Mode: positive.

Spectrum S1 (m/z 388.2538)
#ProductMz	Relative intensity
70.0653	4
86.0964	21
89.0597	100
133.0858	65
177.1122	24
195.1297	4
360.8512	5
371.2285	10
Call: Ion formula C16H38NO9+; adduct and structure open. (p = 0.99). Retention time: 32 s.
Peak assignments: 89.0597: C4H9O2+ | 133.0858: C6H13O3+ | 177.1122: C8H17O4+ | 371.2285: C16H35O9+

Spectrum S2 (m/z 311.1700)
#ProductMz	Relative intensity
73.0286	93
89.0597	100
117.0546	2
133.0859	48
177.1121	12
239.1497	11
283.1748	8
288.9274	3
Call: Ion C13H27O8+, likely [M+H]+ of C13H26O8; structure open. (p = 0.98). Retention time: 9 s.
Peak assignments: 73.0286: C3H5O2+ | 89.0597: C4H9O2+ | 133.0859: C6H13O3+ | 177.1121: C8H17O4+ | 239.1497: C10H23O6+ | 283.1748: C12H27O7+
Candidates for C13H26O8 [M+H]+, with the chance of each: O=COCCOCCOCCOCCOCCOCCO, p=58% | O=C(O)CCOCCOCCOCCOCCOCCO, p=3% | other, p=39%

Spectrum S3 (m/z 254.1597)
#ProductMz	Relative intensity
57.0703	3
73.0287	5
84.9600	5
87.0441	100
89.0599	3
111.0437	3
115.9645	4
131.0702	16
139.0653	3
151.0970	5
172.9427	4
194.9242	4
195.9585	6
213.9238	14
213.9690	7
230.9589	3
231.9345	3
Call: Ion C10H24NO6+, likely [M+NH4]+ of C10H20O6; structure open. (p = 0.96). Retention time: 36 s.
Peak assignments: 73.0287: C3H5O2+ | 87.0441: C4H7O2+ | 131.0702: C6H11O3+ | 151.0970: C6H15O4+
Candidates for C10H20O6 [M+NH4]+, with the chance of each: O=CCOCCOCCOCCOCCO, p=15% | 2-[2-[2-(2-hydroxyethoxy)ethoxy]ethoxy]ethyl acetate, CC(=O)OCCOCCOCCOCCO (in silico), p=3% | other, p=82%

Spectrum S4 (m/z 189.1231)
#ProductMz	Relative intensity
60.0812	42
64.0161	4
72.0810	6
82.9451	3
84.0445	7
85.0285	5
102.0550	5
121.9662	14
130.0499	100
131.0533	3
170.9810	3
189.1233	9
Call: Ion formula C8H17N2O3+; adduct and structure open. (p = 1.00). Retention time: 19 s.
Peak assignments: 60.0812: C3H10N+ | 72.0810: C4H10N+ | 84.0445: C4H6NO+ | 85.0285: C4H5O2+ | 102.0550: C4H8NO2+ | 130.0499: C5H8NO3+ | 189.1233: C8H17N2O3+ precursor
Candidates, with the chance of each: DIBOA tetrahexose, C[N+](C)(C)C(CCC(N)=O)C(=O)[O-] as [M]+, p=30% | C[N+](C)(C)CC(CC(N)=O)C(=O)O as [M]+ (in silico), p=4% | other, p=66%

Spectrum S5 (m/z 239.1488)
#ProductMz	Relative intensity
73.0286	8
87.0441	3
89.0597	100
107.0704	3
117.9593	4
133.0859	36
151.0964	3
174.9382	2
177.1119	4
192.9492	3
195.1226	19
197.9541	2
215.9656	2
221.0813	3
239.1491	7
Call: Ion formula C10H23O6+; adduct and structure open. Possibly formed in the source. (p = 1.00). Retention time: 34 s.
Peak assignments: 73.0286: C3H5O2+ | 89.0597: C4H9O2+ | 133.0859: C6H13O3+ | 195.1226: C8H19O5+ | 239.1491: C10H23O6+ precursor

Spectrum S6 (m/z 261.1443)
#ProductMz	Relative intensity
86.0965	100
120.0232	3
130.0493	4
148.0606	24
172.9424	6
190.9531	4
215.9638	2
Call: Level 3: C11H20N2O5 | [M+H]+ | Leu-Glu or isomer | CC(C)CC(N)C(=O)NC(CCC(=O)O)C(=O)O Alternative with the same formula: Isoleucylglutamate (CCC(C)C(N)C(=O)NC(CCC(=O)O)C(=O)O). Retention time: 26 s.
Peak assignments: 86.0965: C5H12N+ | 130.0493: C5H8NO3+ | 148.0606: C5H10NO4+

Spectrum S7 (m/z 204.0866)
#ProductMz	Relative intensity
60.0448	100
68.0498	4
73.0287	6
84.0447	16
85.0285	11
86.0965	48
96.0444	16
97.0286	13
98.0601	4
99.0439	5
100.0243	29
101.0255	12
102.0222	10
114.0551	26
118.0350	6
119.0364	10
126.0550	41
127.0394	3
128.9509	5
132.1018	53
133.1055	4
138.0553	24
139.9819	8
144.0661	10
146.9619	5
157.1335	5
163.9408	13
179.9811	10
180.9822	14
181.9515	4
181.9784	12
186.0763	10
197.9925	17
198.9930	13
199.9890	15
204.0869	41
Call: Ion formula C8H14NO5+; adduct and structure open. (p = 0.99). Retention time: 33 s.
Peak assignments: 60.0448: C2H6NO+ | 73.0287: C3H5O2+ | 84.0447: C4H6NO+ | 85.0285: C4H5O2+ | 86.0965: C5H12N+ | 96.0444: C5H6NO+ | 97.0286: C5H5O2+ | 98.0601: C5H8NO+ | 99.0439: C5H7O2+ | 114.0551: C5H8NO2+ | 126.0550: C6H8NO2+ | 132.1018: C6H14NO2+ | 138.0553: C7H8NO2+ | 144.0661: C6H10NO3+ | 186.0763: C8H12NO4+ | 204.0869: C8H14NO5+ precursor

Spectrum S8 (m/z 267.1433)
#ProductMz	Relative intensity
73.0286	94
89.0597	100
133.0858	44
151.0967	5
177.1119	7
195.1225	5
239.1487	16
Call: Ion C11H23O7+, likely [M+H]+ of C11H22O7; structure open. (p = 0.99). Retention time: 11 s.
Peak assignments: 73.0286: C3H5O2+ | 89.0597: C4H9O2+ | 133.0858: C6H13O3+ | 151.0967: C6H15O4+ | 177.1119: C8H17O4+ | 195.1225: C8H19O5+ | 239.1487: C10H23O6+
Candidates for C11H22O7 [M+H]+, with the chance of each: O=COCCOCCOCCOCCOCCO (in silico), p=22% | other, p=78%

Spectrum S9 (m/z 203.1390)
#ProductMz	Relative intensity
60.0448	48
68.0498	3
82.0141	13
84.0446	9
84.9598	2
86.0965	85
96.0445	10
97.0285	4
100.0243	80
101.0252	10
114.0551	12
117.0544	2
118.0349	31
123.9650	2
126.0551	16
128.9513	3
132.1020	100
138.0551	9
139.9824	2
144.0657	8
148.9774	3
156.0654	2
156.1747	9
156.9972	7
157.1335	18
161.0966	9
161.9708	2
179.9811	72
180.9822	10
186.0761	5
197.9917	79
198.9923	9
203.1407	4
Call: Ion C9H19N2O3+, likely [M+H]+ of C9H18N2O3; structure open. Class: Carboxylic acids and derivatives. (p = 0.97). Retention time: 33 s.
Peak assignments: 60.0448: C2H6NO+ | 84.0446: C4H6NO+ | 86.0965: C5H12N+ | 96.0445: C5H6NO+ | 114.0551: C5H8NO2+ | 126.0551: C6H8NO2+ | 132.1020: C6H14NO2+ | 144.0657: C6H10NO3+ | 157.1335: C8H17N2O+ | 203.1407: C9H19N2O3+ precursor

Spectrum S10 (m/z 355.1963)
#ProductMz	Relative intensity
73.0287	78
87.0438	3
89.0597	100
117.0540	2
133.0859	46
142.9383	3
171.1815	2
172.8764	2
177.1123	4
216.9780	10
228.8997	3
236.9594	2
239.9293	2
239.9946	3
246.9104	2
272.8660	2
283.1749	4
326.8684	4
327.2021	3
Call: Ion C15H31O9+, likely [M+H]+ of C15H30O9; structure open. Class: Carboxylic acids and derivatives. (p = 0.98). Retention time: 26 s.
Peak assignments: 73.0287: C3H5O2+ | 89.0597: C4H9O2+ | 133.0859: C6H13O3+ | 177.1123: C8H17O4+
Candidates for C15H30O9 [M+H]+, with the chance of each: O=COCCOCCOCCOCCOCCOCCOCCO (in silico), p=22% | other, p=78%

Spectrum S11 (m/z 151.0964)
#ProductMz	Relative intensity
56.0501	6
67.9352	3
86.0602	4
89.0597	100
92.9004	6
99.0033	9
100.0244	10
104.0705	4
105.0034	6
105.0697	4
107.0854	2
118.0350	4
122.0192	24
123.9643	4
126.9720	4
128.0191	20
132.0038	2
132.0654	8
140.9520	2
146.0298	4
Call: Ion C6H15O4+, likely [M+H]+ of C6H14O4; structure open. Class: Organooxygen compounds. (p = 0.96). Retention time: 4 s.
Peak assignments: 89.0597: C4H9O2+
Candidates for C6H14O4 [M+H]+, with the chance of each: Triethylene glycol, OCCOCCOCCO, p=56% | other, p=44%

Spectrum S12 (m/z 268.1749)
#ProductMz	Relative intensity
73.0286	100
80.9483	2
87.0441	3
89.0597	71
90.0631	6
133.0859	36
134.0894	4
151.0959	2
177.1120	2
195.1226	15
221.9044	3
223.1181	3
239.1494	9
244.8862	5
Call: Ion C11H26NO6+, likely [M+NH4]+ of C11H22O6; structure open. (p = 0.99). Retention time: 5 s.
Peak assignments: 73.0286: C3H5O2+ | 89.0597: C4H9O2+ | 133.0859: C6H13O3+ | 195.1226: C8H19O5+ | 239.1494: C10H23O6+
Candidates for C11H22O6 [M+NH4]+, with the chance of each: CCOCCOCCOCCOCCOC=O (in silico), p=10% | 3-[2-[2-[2-(2-hydroxyethoxy)ethoxy]ethoxy]ethoxy]propanal, O=CCCOCCOCCOCCOCCO, p=9% | 2-[2-[2-[2-(oxiran-2-ylmethoxy)ethoxy]ethoxy]ethoxy]ethanol, OCCOCCOCCOCCOCC1CO1, p=4% | other, p=77%

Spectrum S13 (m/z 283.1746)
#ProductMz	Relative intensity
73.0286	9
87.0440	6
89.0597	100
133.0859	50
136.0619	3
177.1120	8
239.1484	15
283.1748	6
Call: Neutral formula C12H26O7 ([M+H]+); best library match Hexaethylene glycol, SMILES C(CO)OCCOCCOCCOCCOCCO. No standard was run, so an isomer is possible. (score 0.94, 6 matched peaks). Retention time: 34 s.
Peak assignments: 87.0440: C4H7O2+ | 89.0597: C4H9O2+ (piece *CCOCCO) | 133.0859: C6H13O3+ (piece *CCOCCOCCO) | 177.1120: C8H17O4+ (piece *CCOCCOCCOCCO) | 239.1484: C10H23O6+ | 283.1748: C12H27O7+ precursor

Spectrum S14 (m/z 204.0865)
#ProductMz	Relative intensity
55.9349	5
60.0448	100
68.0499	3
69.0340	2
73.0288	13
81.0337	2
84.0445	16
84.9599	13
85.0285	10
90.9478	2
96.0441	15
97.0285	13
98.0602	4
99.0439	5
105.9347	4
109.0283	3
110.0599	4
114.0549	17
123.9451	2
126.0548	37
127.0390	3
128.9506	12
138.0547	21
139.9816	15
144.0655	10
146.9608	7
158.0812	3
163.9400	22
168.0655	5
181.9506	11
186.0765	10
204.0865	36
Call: Ion formula C8H14NO5+; adduct and structure open. (p = 0.96). Retention time: 8 s.
Peak assignments: 60.0448: C2H6NO+ | 73.0288: C3H5O2+ | 84.0445: C4H6NO+ | 85.0285: C4H5O2+ | 96.0441: C5H6NO+ | 97.0285: C5H5O2+ | 99.0439: C5H7O2+ | 114.0549: C5H8NO2+ | 126.0548: C6H8NO2+ | 138.0547: C7H8NO2+ | 144.0655: C6H10NO3+ | 168.0655: C8H10NO3+ | 186.0765: C8H12NO4+ | 204.0865: C8H14NO5+ precursor

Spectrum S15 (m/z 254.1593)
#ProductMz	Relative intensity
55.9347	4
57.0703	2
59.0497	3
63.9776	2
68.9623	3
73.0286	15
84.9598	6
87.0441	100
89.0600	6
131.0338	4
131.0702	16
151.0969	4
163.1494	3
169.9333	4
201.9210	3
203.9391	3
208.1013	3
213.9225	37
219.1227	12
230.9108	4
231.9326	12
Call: Ion C10H24NO6+, likely [M+NH4]+ of C10H20O6; structure open. (p = 0.98). Retention time: 10 s.
Peak assignments: 73.0286: C3H5O2+ | 87.0441: C4H7O2+ | 89.0600: C4H9O2+ | 131.0702: C6H11O3+ | 219.1227: C10H19O5+
Candidates for C10H20O6 [M+NH4]+, with the chance of each: O=CCOCCOCCOCCOCCO, p=15% | 2-[2-[2-(2-hydroxyethoxy)ethoxy]ethoxy]ethyl acetate, CC(=O)OCCOCCOCCOCCO (in silico), p=3% | other, p=82%

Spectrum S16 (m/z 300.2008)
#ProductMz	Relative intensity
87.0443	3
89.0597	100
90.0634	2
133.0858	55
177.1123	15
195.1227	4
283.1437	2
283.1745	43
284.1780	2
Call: Best structure, with high confidence: Hexaethylene glycol, OCCOCCOCCOCCOCCOCCO (C12H26O7, [M+NH4]+). (p = 0.94). Retention time: 10 s.
Peak assignments: 89.0597: C4H9O2+ (piece *CCOCCO) | 133.0858: C6H13O3+ (piece *CCOCCOCCO) | 283.1745: C12H27O7+
Candidates for C12H26O7 [M+NH4]+, with the chance of each: Hexaethylene glycol, OCCOCCOCCOCCOCCOCCO, p=94% | other, p=6%

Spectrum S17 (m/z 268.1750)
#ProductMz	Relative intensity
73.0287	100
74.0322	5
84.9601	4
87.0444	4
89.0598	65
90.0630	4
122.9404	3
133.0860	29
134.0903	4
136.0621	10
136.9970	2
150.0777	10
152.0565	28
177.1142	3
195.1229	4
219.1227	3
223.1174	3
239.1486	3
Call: Ion C11H26NO6+, likely [M+NH4]+ of C11H22O6; structure open. (p = 0.96). Retention time: 32 s.
Peak assignments: 73.0287: C3H5O2+ | 89.0598: C4H9O2+ | 133.0860: C6H13O3+
Candidates for C11H22O6 [M+NH4]+, with the chance of each: CCOCCOCCOCCOCCOC=O (in silico), p=10% | 3-[2-[2-[2-(2-hydroxyethoxy)ethoxy]ethoxy]ethoxy]propanal, O=CCCOCCOCCOCCOCCO, p=9% | 2-[2-[2-[2-(oxiran-2-ylmethoxy)ethoxy]ethoxy]ethoxy]ethanol, OCCOCCOCCOCCOCC1CO1, p=4% | other, p=77%

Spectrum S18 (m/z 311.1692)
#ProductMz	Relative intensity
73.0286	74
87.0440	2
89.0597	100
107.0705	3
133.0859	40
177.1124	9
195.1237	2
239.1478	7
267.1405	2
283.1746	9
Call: Ion C13H27O8+, likely [M+H]+ of C13H26O8; structure open. (p = 0.98). Retention time: 35 s.
Peak assignments: 73.0286: C3H5O2+ | 89.0597: C4H9O2+ | 133.0859: C6H13O3+ | 177.1124: C8H17O4+ | 239.1478: C10H23O6+ | 283.1746: C12H27O7+
Candidates for C13H26O8 [M+H]+, with the chance of each: O=COCCOCCOCCOCCOCCOCCO, p=58% | O=C(O)CCOCCOCCOCCOCCOCCO, p=3% | other, p=39%

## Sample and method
Source given for the study: environmental samples
MS platform: Q Exactive
Preparation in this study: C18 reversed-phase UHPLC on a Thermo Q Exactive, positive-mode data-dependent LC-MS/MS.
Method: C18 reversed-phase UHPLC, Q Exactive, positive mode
Project: EMP 500 Metabolomics
Keywords: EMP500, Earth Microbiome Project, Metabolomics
